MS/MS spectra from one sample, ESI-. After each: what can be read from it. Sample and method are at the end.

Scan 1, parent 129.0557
{41.0029, 28} C2HO- (loss of C4H8O2); {41.9981, 21}; {43.0184, 4} C2H3O- (loss of C4H6O2); {55.0185, 21} C3H3O- (loss of C3H6O2); {57.0342, 84} C3H5O- (loss of C3H4O2); {59.0136, 8} C2H3O2- (loss of C4H6O); {65.9543, 4}; {67.0185, 100} C4H3O- (loss of C2H6O2); {84.9427, 4}; {85.0291, 15} C4H5O2- (loss of C2H4O); {85.0654, 11} C5H9O- (loss of CO2); {87.0084, 12} C3H3O3- (loss of C3H6); {105.8602, 4}; {129.0551, 15} C6H9O3- (precursor)
-> The ion is C6H9O3-. Estimated probability 1.00. It comes off at 3.4 min. CE 35.

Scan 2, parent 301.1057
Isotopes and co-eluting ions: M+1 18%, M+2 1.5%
{59.0134, 2}; {79.9570, 1}; {96.9596, 4}; {105.0341, 1}; {106.0419, 97} C7H6O-•; {107.0497, 30} C7H7O-; {119.0499, 1}; {120.0575, 8}; {121.0653, 29} C8H9O-; {133.0653, 12} C9H9O-; {134.0730, 3}; {146.0733, 1}; {147.0810, 3}; {149.0964, 3}; {150.0317, 2}; {151.0394, 2}; {161.0966, 6} C11H13O-; {165.0526, 3}; {167.0682, 3}; {173.0213, 23} C8H6NaO3-; {189.1277, 100} C13H17O-; {190.1318, 1}; {191.0317, 4} C8H8NaO4-; {229.0838, 1}; {229.1203, 1}; {257.1151, 11} C14H18NaO3- (loss of CO2); {275.1253, 51}; {293.1356, 1}; {301.1048, 55} C15H18NaO5- (precursor)
-> Ion C15H18NaO5-, likely [M+Na-2H]- of C15H20O5; structure open. Likely class: Benzene and substituted derivatives. This ion alone may not settle the call. Estimated probability 0.92. It comes off at 3.4 min. CE 35.

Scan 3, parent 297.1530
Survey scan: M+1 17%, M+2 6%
{59.0136, 3}; {68.9954, 2}; {71.0498, 4}; {75.0084, 2}; {78.9586, 11}; {79.9569, 5}; {96.9596, 2}; {112.9848, 2}; {117.0554, 2}; {119.0501, 3}; {126.8930, 2}; {127.9983, 2}; {183.0113, 100} C8H7O3S-; {184.0192, 22} C8H8O3S-•; {197.0270, 4} C9H9O3S-; {198.0355, 3}; {213.1753, 2}; {297.1519, 77} C16H25O3S- (precursor)
-> Ion C16H25O3S-, likely [M-H]- of C16H26O3S; structure open. Likely class: Benzene and substituted derivatives. Estimated probability 0.97. It comes off at 3.5 min. CE 35.
Candidates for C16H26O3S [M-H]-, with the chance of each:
- 4-decan-3-ylbenzenesulfonic acid, CCCCCCCC(CC)c1ccc(S(=O)(=O)O)cc1, p=0.12
- 4-decan-2-ylbenzenesulfonic acid, CCCCCCCCC(C)c1ccc(S(=O)(=O)O)cc1, p=0.07
- 4-decylbenzenesulfonic acid, CCCCCCCCCCc1ccc(S(=O)(=O)O)cc1, p=0.05
- 4-decan-5-ylbenzenesulfonic acid, CCCCCC(CCCC)c1ccc(S(=O)(=O)O)cc1, p=0.04
- C10-LAS, CCCCCCC(CCC)c1ccc(S(=O)(=O)O)cc1, p=0.04
- not listed, p=0.68

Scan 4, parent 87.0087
{41.0029, 100} C2HO- (loss of CH2O2); {43.0186, 5} C2H3O- (loss of CO2); {44.9978, 4}; {59.0136, 5} C2H3O2- (loss of CO); {59.0151, 3}; {70.0830, 3}; {87.0083, 37} C3H3O3- (precursor)
-> The ion is C3H3O3-. Estimated probability 1.00. It comes off at 3.5 min. CE 35.

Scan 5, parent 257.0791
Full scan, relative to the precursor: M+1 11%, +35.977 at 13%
{48.9278, 13}; {57.0342, 22} C3H5O-; {59.0135, 34} C2H3O2-; {61.9880, 16}; {78.9184, 18}; {80.0502, 18} C5H6N-; {81.0343, 16} C5H5O-; {83.0499, 42} C5H7O-; {96.0450, 45} C5H6NO-; {97.0656, 18} C6H9O-; {116.9283, 39}; {117.0552, 22} C5H9O3-; {124.0398, 100} C6H6NO2-; {125.0351, 69} C5H5N2O2-; {167.0460, 36} C7H7N2O3- (loss of C3H6O3); {180.9721, 18}
-> The ion is C10H13N2O6-. Likely class: Pyrimidine nucleosides. Estimated probability 1.00. It comes off at 3.5 min. CE 35.

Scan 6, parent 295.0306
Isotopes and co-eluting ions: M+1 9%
{55.0186, 4}; {57.0342, 8} C3H5O-; {59.0134, 23} C2H3O2-; {62.0156, 3}; {67.0568, 3}; {71.0135, 26} C3H3O2-; {71.0500, 5} C4H7O-; {73.0291, 6} C3H5O2-; {75.0083, 100} C2H3O3-; {83.0135, 6} C4H3O2-; {85.0293, 4}; {87.0447, 14} C4H7O2-; {96.9597, 6}; {99.0083, 52} C4H3O3-; {103.0032, 58} C3H3O4-; {111.0082, 16} C5H3O3-; {112.9875, 40} C4HO4-; {116.9280, 10}; {117.0551, 80} C5H9O3-; {126.0553, 3}; {129.0188, 6} C5H5O4-; {135.9480, 2}; {136.9660, 3}; {139.9155, 3}; {142.9979, 17} C5H3O5-; {221.1530, 3}; {222.1571, 5}; {223.1600, 6}
-> Best ion formula, uncertain: C9H11O11-. Estimated probability 0.80. It comes off at 3.5 min. CE 35.

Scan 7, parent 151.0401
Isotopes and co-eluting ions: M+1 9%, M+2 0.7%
{59.0134, 1}; {106.0420, 6}; {107.0497, 100} C7H7O- (loss of CO2); {151.0394, 7} C8H7O3- (precursor)
-> Ion C8H7O3-, likely [M-H]- of C8H8O3; structure open. Estimated probability 0.99. It comes off at 3.5 min. CE 35.
Candidates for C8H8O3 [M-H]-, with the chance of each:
- 4-hydroxyphenylacetic acid, O=C(O)Cc1ccc(O)cc1, p=0.19
- Mandelic acid, O=C(O)C(O)c1ccccc1, p=0.03
- not listed, p=0.78

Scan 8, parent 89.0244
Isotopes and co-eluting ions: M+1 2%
{41.0029, 29} C2HO- (loss of CH4O2); {43.0185, 100} C2H3O- (loss of CH2O2); {44.9979, 1}; {59.0135, 4}; {71.0135, 3}; {87.0082, 1}; {89.0240, 53} C3H5O3- (precursor)
-> The ion is C3H5O3-. Estimated probability 1.00. It comes off at 3.5 min. CE 35.

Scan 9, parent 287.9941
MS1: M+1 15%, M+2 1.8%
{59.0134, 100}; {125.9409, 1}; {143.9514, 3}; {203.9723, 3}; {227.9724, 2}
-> No confident match or formula. It comes off at 3.5 min. CE 35.

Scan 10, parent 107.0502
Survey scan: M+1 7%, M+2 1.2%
{44.9978, 1}; {92.0263, 1} C6H4O-•; {107.0497, 100} C7H7O- (precursor)
-> The ion is C7H7O-. Estimated probability 1.00. It comes off at 3.5 min. CE 35.

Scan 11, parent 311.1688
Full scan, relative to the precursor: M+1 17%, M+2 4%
{59.0135, 1}; {79.9570, 3}; {119.0496, 2}; {170.0036, 3}; {183.0114, 100} C8H7O3S-; {184.0192, 19} C8H8O3S-•; {197.0270, 4}; {198.0346, 2}; {239.0735, 1}; {311.1678, 76} C17H27O3S- (precursor)
-> Ion C17H27O3S-, likely [M-H]- of C17H28O3S; structure open. Likely class: Benzene and substituted derivatives. Estimated probability 0.99. It comes off at 3.5 min. CE 35.
Candidates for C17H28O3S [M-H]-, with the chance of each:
- 4-undecan-3-ylbenzenesulfonic acid, CCCCCCCCC(CC)c1ccc(S(=O)(=O)O)cc1, p=0.13
- 4-undecan-6-ylbenzenesulfonic acid, CCCCCC(CCCCC)c1ccc(S(=O)(=O)O)cc1, p=0.11
- C11-LAS, CCCCCCC(CCCC)c1ccc(S(=O)(=O)O)cc1, p=0.07
- 4-undecan-2-ylbenzenesulfonic acid, CCCCCCCCCC(C)c1ccc(S(=O)(=O)O)cc1, p=0.07
- not listed, p=0.62

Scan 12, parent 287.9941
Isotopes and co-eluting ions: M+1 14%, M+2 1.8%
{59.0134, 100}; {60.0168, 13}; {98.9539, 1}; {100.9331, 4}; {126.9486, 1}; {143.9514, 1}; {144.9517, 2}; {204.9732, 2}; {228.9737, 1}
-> No confident match or formula. It comes off at 3.5 min. CE 35.

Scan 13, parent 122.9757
{44.9978, 2}; {59.0134, 4}; {64.9699, 3}; {79.9569, 100}; {94.9803, 18} CH3O3S- (loss of CO); {122.9751, 12} C2H3O4S- (precursor)
-> Ion C2H3O4S-, likely [M-H]- of C2H4O4S; structure open. Estimated probability 1.00. It comes off at 3.5 min. CE 35.
Candidates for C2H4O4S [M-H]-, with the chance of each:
- Sulfoacetaldehyde, O=CCS(=O)(=O)O, p=0.48
- oxirane-2-sulfonic acid, O=S(=O)(O)C1CO1, p=0.04
- not listed, p=0.48

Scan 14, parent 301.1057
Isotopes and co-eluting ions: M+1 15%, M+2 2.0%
{59.0135, 2}; {79.9570, 2}; {85.0293, 1}; {96.9596, 3}; {105.0341, 3}; {106.0419, 100} C7H6O-•; {107.0497, 32} C7H7O-; {119.0497, 2}; {120.0575, 9}; {121.0653, 31} C8H9O-; {133.0653, 11} C9H9O-; {134.0730, 3}; {147.0808, 2}; {149.0966, 4}; {150.0318, 1}; {151.0393, 2}; {161.0966, 7} C11H13O-; {165.0526, 5} C7H10NaO3-; {167.0682, 4} C7H12NaO3-; {173.0213, 22} C8H6NaO3-; {189.1277, 99} C13H17O-; {190.1312, 2}; {191.0319, 6} C8H8NaO4-; {229.1198, 2}; {257.1149, 10} C14H18NaO3- (loss of CO2); {275.1253, 54}; {301.1048, 52} C15H18NaO5- (precursor)
-> Ion C15H18NaO5-, likely [M+Na-2H]- of C15H20O5; structure open. This ion alone may not settle the call. Estimated probability 0.92. It comes off at 3.5 min. CE 35.

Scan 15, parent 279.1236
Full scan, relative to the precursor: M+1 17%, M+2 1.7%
{107.0497, 94} C7H7O-; {151.0394, 100} C8H7O3-
-> Ion C15H19O5-, likely [M-H]- of C15H20O5; structure open. Likely class: Benzene and substituted derivatives. Estimated probability 0.99. It comes off at 3.5 min. CE 35.
Candidates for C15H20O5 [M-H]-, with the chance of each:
- 3-(4-carboxy-4-methylpentoxy)-4-methylbenzoic acid, Cc1ccc(C(=O)O)cc1OCCCC(C)(C)C(=O)O, p=0.28
- not listed, p=0.72

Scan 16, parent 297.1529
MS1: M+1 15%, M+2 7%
{59.0136, 2}; {68.9955, 2}; {71.0499, 2}; {75.0084, 1}; {78.9586, 10}; {79.9570, 3}; {89.9529, 2}; {97.9190, 2}; {112.9849, 2}; {116.9280, 2}; {119.0498, 3}; {144.9439, 2}; {155.9250, 2}; {170.0036, 3}; {183.0114, 100} C8H7O3S-; {184.0193, 24} C8H8O3S-•; {197.0271, 4} C9H9O3S-; {198.0353, 2}; {297.1520, 73} C16H25O3S- (precursor)
-> Ion C16H25O3S-, likely [M-H]- of C16H26O3S; structure open. Estimated probability 0.98. It comes off at 3.5 min. CE 35.
Candidates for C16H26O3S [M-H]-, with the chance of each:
- 4-decan-3-ylbenzenesulfonic acid, CCCCCCCC(CC)c1ccc(S(=O)(=O)O)cc1, p=0.12
- 4-decan-2-ylbenzenesulfonic acid, CCCCCCCCC(C)c1ccc(S(=O)(=O)O)cc1, p=0.07
- 4-decylbenzenesulfonic acid, CCCCCCCCCCc1ccc(S(=O)(=O)O)cc1, p=0.05
- 4-decan-5-ylbenzenesulfonic acid, CCCCCC(CCCC)c1ccc(S(=O)(=O)O)cc1, p=0.04
- C10-LAS, CCCCCCC(CCC)c1ccc(S(=O)(=O)O)cc1, p=0.04
- not listed, p=0.68

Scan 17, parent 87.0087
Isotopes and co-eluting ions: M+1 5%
{41.0028, 100} C2HO- (loss of CH2O2); {41.9982, 5}; {43.0185, 8} C2H3O- (loss of CO2); {44.9978, 5} CHO2- (loss of C2H2O); {59.0136, 5} C2H3O2- (loss of CO); {87.0083, 39} C3H3O3- (precursor)
-> The ion is C3H3O3-. Estimated probability 1.00. It comes off at 3.5 min. CE 35.

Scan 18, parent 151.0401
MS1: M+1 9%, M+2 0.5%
{59.0134, 1}; {106.0419, 6}; {107.0497, 100} C7H7O- (loss of CO2); {151.0394, 7} C8H7O3- (precursor)
-> Ion C8H7O3-, likely [M-H]- of C8H8O3; structure open. Estimated probability 0.99. It comes off at 3.6 min. CE 35.
Candidates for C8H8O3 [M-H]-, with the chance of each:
- 4-hydroxyphenylacetic acid, O=C(O)Cc1ccc(O)cc1, p=0.19
- Mandelic acid, O=C(O)C(O)c1ccccc1, p=0.03
- not listed, p=0.78

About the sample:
Organism or sample type: Homo sapiens
Instrument: Thermo Orbitrap Fusion Lumos Tribrid
Time: day 28 after CAR T infusion
Material: bone marrow serum
Method: HILIC negative
Treatment: CD19 CAR T cell therapy
Clinical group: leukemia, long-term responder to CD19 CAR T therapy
Sample metadata: outcome: Long-term responders
Project: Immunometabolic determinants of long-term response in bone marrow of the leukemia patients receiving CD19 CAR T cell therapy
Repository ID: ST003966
